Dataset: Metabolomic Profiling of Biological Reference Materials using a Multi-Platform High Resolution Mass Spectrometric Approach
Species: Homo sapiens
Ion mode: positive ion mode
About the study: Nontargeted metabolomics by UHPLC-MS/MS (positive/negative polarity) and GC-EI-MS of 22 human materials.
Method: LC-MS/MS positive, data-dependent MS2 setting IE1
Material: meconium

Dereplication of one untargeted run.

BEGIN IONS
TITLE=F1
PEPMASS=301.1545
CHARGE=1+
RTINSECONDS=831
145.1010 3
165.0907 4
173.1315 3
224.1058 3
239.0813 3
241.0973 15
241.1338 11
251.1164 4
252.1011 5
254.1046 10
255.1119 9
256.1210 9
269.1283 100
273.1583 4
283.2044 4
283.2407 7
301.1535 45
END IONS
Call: Likely formula C17H20N2O3 ([M+H]+, ion C17H21N2O3+). Confidence 0.84.

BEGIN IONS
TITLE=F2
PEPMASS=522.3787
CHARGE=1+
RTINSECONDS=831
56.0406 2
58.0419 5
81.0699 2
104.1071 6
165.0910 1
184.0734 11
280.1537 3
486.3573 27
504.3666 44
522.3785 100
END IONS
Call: Level 4: C30H51NO6 | [M+H]+.

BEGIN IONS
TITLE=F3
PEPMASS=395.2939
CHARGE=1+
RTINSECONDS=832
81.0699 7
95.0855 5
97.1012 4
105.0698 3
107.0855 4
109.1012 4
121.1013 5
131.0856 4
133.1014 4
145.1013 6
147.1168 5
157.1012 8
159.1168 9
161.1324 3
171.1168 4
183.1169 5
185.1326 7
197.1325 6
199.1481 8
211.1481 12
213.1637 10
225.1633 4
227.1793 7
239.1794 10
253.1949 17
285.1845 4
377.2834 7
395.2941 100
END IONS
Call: Ion formula C27H39O2+; adduct and structure open. Likely class: Steroids and steroid derivatives. May be an in-source fragment. Confidence 0.99.

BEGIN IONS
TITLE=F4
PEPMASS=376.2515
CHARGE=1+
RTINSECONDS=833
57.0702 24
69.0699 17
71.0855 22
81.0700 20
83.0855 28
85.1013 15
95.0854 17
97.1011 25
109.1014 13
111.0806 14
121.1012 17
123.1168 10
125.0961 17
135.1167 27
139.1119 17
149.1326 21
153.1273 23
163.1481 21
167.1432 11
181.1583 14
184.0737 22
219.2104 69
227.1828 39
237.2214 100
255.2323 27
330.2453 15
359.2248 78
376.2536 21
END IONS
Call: Likely formula C19H37NO4S ([M+H]+, ion C19H38NO4S+). Confidence 0.92.

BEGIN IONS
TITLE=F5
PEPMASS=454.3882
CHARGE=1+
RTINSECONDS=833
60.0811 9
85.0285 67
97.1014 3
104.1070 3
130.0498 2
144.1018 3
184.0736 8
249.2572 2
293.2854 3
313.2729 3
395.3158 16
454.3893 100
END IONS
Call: Fragments are those of a acylcarnitine. Mass fits CAR 20:1, C27H51NO4, as [M+H]+.

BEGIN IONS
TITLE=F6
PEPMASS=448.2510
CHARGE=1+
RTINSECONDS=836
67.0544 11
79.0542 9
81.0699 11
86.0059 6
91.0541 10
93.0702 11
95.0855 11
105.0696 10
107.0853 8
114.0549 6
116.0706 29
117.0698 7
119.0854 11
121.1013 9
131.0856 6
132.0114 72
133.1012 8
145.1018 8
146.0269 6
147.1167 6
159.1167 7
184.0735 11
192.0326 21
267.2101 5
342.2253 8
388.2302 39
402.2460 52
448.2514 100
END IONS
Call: Peaks explained: 402.2460 C24H36NO2S+, 388.2302 C23H34NO2S+, 192.0326 C6H10NO4S+, 132.0114 C4H6NO2S+, 119.0854 C9H11+, 116.0706 C5H10NO2+. Level 4: C25H37NO4S | [M+H]+.

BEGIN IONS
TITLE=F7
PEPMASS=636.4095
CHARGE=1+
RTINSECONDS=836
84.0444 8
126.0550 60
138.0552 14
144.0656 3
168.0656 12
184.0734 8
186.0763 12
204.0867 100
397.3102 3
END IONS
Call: Precursor ion composition C35H58NO9+; no structure assigned.

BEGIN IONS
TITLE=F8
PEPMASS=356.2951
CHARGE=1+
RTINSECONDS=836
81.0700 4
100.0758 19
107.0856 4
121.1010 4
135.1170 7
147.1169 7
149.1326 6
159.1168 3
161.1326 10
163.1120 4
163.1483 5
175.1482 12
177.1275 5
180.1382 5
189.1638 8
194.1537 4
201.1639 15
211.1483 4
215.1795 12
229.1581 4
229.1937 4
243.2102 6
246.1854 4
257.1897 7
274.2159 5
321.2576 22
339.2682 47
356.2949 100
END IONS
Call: Likely formula C24H41NO3 ([M+H-2H2O]+, ion C24H38NO+). Likely class: Steroids and steroid derivatives. Confidence 0.77.
Structure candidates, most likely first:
- CC(CCC(N)=O)C1CCC2C3C(O)CC4CC(O)CCC4(C)C3CCC12C as [M+H-2H2O]+ 0.16
- CC(CCC(N)=O)C1CCC2C3CC(O)C4CC(O)CCC4(C)C3CCC12C as [M+H-2H2O]+ (in silico) 0.11
- CC(CCC(N)=O)C1CCC2C3=CCC4CC(O)CCC4(C)C3CCC21C as [M+H-H2O]+ 0.10
- not listed 0.63

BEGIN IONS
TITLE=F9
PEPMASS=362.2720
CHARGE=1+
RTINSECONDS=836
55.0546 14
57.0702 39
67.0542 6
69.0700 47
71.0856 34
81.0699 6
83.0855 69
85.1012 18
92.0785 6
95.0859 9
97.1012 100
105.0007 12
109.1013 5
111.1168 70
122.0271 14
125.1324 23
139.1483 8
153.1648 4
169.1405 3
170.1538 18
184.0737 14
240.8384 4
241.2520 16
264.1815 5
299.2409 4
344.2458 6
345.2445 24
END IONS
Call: Likely formula C19H39NO3S ([M+H]+, ion C19H40NO3S+). Likely class: Carboxylic acids and derivatives. Confidence 0.98.

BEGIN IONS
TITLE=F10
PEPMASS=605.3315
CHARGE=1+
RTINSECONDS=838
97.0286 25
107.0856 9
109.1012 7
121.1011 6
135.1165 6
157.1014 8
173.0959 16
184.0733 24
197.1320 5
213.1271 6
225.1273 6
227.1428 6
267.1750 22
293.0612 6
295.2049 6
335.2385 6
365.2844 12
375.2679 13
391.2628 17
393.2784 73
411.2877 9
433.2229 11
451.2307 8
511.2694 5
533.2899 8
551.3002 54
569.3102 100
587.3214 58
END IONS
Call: Assigned ions: 587.3214 C33H47O9+, 569.3102 C33H45O8+, 551.3002 C33H43O7+, 393.2784 C27H37O2+, 267.1750 C19H23O+, 97.0286 C5H5O2+. Ion formula C33H49O10+; adduct and structure open. Likely class: Steroids and steroid derivatives. Confidence 0.97.

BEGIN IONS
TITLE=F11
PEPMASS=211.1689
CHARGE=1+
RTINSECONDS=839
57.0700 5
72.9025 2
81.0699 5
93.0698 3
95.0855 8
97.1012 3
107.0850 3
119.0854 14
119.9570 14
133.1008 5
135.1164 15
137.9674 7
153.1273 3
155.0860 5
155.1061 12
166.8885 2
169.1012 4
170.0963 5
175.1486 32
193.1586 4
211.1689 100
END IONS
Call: Assigned ions: 175.1486 C13H19+, 155.1061 C9H15O2+, 135.1164 C10H15+, 133.1008 C10H13+, 95.0855 C7H11+, 81.0699 C6H9+. Ion formula C13H23O2+; adduct and structure open. Confidence 0.99.

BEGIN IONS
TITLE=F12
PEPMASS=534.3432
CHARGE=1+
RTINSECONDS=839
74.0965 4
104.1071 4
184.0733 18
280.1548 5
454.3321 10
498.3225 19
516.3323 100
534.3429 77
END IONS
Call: Tentative composition C30H48NO7+. Confidence 0.61.

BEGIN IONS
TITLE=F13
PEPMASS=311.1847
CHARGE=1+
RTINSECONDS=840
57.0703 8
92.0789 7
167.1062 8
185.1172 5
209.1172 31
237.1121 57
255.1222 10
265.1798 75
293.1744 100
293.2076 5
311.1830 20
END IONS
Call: Fragments: 293.1744 C17H25O4+, 265.1798 C16H25O3+, 255.1222 C13H19O5+, 237.1121 C13H17O4+, 209.1172 C12H17O3+, 167.1062 C10H15O2+. Ion formula C17H27O5+; adduct and structure open. Confidence 0.94.

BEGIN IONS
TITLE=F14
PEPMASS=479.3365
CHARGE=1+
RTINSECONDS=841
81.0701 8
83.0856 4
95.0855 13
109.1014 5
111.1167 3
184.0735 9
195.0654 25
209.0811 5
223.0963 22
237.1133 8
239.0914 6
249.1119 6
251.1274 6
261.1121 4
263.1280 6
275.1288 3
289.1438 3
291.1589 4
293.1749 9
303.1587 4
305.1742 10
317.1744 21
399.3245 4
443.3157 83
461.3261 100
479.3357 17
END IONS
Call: Peaks explained: 461.3261 C28H45O5+, 443.3157 C28H43O4+, 305.1742 C18H25O4+, 223.0963 C12H15O4+, 195.0654 C10H11O4+, 95.0855 C7H11+. Ion formula C28H47O6+; adduct and structure open. Confidence 0.96.

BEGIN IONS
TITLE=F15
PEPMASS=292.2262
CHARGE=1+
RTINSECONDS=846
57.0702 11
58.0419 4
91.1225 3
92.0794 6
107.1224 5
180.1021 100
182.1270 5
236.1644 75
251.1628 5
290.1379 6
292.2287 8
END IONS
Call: Assigned ions: 236.1644 C14H22NO2+, 180.1021 C10H14NO2+, 57.0702 C4H9+. Likely formula C18H29NO2 ([M+H]+, ion C18H30NO2+). Likely class: Benzene and substituted derivatives. Confidence 0.96.
Structure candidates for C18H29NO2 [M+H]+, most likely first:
- 3-(3,5-ditert-butyl-4-hydroxyphenyl)-2-methylpropanamide, CC(Cc1cc(C(C)(C)C)c(O)c(C(C)(C)C)c1)C(N)=O 0.13
- not listed 0.87

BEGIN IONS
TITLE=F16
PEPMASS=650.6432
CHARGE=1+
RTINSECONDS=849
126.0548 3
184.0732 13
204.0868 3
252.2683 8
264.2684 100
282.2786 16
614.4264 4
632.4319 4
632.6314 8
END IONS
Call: Fragments: 282.2786 C18H36NO+, 264.2684 C18H34N+, 252.2683 C17H34N+. [M+H]+ of Cer 18:1;O2/24:0, C42H83NO3 (rule-based lipid annotation). Double-bond positions are not determined.

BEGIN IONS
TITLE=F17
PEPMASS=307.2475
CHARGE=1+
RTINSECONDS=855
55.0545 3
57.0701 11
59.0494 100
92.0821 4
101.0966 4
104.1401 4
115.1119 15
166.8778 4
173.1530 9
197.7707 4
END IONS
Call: Fragment formulas: 173.1530 C10H21O2+, 115.1119 C7H15O+, 59.0494 C3H7O+, 57.0701 C4H9+. Likely formula C16H34O5 ([M+H]+, ion C16H35O5+). Likely class: Organooxygen compounds. Confidence 0.98.
Structure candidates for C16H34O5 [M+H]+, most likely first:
- CCCCOCC(C)OCC(C)OCC(C)OCC(C)O 0.30
- 3-[3-[3-(3-butoxypropoxy)propoxy]propoxy]propan-1-ol, CCCCOCCCOCCCOCCCOCCCO 0.24
- 2-[2-[2-(2-butoxypropoxy)propoxy]propoxy]propan-1-ol, CCCCOC(C)COC(C)COC(C)COC(C)CO 0.05
- not listed 0.41

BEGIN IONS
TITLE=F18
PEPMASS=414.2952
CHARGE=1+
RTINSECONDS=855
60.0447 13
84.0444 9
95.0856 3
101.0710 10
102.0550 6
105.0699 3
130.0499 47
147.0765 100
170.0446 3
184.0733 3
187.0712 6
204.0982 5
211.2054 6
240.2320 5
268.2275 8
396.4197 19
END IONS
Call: Likely formula C21H39N3O5 ([M+H]+, ion C21H40N3O5+). Likely class: Carboxylic acids and derivatives. Confidence 0.93.
Structure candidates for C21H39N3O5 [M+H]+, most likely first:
- CCCCCCCCCCCCCC(=O)NC(CCC(N)=O)C(=O)NCC(=O)O (in silico) 0.09
- CCCCCCCCCCCCCC(=O)NCC(=O)NC(CCC(N)=O)C(=O)O (in silico) 0.08
- not listed 0.83

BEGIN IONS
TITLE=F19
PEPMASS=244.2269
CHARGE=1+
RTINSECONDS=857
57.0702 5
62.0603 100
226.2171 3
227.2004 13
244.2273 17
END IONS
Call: Losses: H3N (ammonia) to 227.2004, H2O (water) to 226.2171. [M+H]+, C14H29NO2, CCCCCCCCCCCC(=O)NCCO, N-lauroylethanolamine [level 2] Chain, branch and double-bond positions are not determined. (Organic nitrogen compounds > Organonitrogen compounds)

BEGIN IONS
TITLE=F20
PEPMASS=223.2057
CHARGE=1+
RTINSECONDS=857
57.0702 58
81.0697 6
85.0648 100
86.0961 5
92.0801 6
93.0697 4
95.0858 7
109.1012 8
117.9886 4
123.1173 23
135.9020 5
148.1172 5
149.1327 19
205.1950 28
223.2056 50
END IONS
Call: Ion formula C15H27O+; adduct and structure open. Confidence 1.00.

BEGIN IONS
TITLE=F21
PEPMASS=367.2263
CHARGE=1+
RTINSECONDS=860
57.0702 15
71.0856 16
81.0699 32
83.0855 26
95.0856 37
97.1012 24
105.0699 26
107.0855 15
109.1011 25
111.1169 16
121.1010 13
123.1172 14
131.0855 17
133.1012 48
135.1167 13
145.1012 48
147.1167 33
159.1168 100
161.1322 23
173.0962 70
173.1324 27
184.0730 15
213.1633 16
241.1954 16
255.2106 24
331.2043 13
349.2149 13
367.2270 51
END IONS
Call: Ion formula C24H31O3+; adduct and structure open. Likely class: Steroids and steroid derivatives. Confidence 1.00.

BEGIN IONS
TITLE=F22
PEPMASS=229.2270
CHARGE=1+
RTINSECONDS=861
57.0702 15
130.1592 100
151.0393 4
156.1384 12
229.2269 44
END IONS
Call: Likely formula C13H28N2O ([M+H]+, ion C13H29N2O+). Confidence 0.96.
Structure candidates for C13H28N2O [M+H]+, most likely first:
- 1,1,3-tributylurea, CCCCNC(=O)N(CCCC)CCCC 0.22
- not listed 0.78
